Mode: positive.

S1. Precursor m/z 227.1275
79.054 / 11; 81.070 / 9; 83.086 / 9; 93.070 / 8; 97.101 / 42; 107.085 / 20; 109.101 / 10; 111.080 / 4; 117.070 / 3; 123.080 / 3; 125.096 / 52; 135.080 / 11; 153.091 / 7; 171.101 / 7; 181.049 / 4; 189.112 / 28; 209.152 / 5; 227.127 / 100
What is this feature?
The ion is C12H19O4+. tR 280 s.
Fragment ions: 227.127: C12H19O4+ precursor; 189.112: C9H17O4+; 171.101: C9H15O3+; 153.091: C9H13O2+; 117.070: C9H9+; 111.080: C7H11O+; 109.101: C8H13+; 107.085: C8H11+; 97.101: C7H13+; 93.070: C7H9+; 83.086: C6H11+; 81.070: C6H9+; 79.054: C6H7+

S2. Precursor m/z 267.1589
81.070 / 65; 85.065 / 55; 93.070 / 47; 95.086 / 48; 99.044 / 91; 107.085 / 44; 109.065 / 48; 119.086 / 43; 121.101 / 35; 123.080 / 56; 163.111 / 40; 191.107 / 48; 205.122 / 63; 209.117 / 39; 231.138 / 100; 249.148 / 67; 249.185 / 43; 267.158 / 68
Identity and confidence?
The ion is C15H23O4+. tR 281 s.
Fragment ions: 267.158: C15H23O4+ precursor; 249.148: C15H21O3+; 231.138: C15H19O2+; 209.117: C12H17O3+; 205.122: C13H17O2+; 191.107: C12H15O2+; 163.111: C11H15O+; 119.086: C9H11+; 109.065: C7H9O+; 107.085: C8H11+; 99.044: C5H7O2+; 95.086: C7H11+; 93.070: C7H9+; 85.065: C5H9O+; 81.070: C6H9+

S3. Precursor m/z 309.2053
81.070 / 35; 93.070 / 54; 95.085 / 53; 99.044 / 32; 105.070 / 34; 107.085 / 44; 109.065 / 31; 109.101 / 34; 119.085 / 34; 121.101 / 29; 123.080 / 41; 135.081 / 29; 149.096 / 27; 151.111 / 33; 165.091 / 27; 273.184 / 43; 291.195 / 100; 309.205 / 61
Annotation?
The ion is C18H29O4+. tR 281 s.
Fragment ions: 309.205: C18H29O4+ precursor; 291.195: C18H27O3+; 273.184: C18H25O2+; 165.091: C10H13O2+; 151.111: C10H15O+; 149.096: C10H13O+; 119.085: C9H11+; 109.101: C8H13+; 109.065: C7H9O+; 107.085: C8H11+; 105.070: C8H9+; 99.044: C5H7O2+; 95.085: C7H11+; 93.070: C7H9+; 81.070: C6H9+

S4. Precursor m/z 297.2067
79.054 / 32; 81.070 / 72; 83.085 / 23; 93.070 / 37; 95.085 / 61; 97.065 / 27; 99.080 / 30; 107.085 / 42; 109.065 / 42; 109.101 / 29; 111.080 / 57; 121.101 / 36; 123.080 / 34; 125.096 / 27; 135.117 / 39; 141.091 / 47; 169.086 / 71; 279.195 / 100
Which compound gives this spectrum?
C17H29O4+; most likely C17H28O4 as [M+H]+. No structure assigned. tR 286 s.
Fragment ions: 279.195: C17H27O3+; 169.086: C9H13O3+; 141.091: C8H13O2+; 135.117: C10H15+; 111.080: C7H11O+; 109.101: C8H13+; 109.065: C7H9O+; 107.085: C8H11+; 99.080: C6H11O+; 97.065: C6H9O+; 95.085: C7H11+; 93.070: C7H9+; 83.085: C6H11+; 81.070: C6H9+; 79.054: C6H7+

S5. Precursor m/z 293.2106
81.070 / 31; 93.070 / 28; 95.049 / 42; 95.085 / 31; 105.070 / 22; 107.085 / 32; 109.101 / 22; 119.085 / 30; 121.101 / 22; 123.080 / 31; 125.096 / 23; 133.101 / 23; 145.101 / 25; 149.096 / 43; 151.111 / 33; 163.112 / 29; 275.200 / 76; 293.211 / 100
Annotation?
The ion is C18H29O3+. tR 287 s.
Fragment ions: 293.211: C18H29O3+ precursor; 275.200: C18H27O2+; 163.112: C11H15O+; 151.111: C10H15O+; 149.096: C10H13O+; 145.101: C11H13+; 133.101: C10H13+; 119.085: C9H11+; 109.101: C8H13+; 107.085: C8H11+; 105.070: C8H9+; 95.085: C7H11+; 95.049: C6H7O+; 93.070: C7H9+; 81.070: C6H9+

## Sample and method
Organism listed for the study: Homo sapiens
MS platform: Q Exactive
Sample: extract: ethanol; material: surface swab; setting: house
Data set: Homechem LCMS data
MassIVE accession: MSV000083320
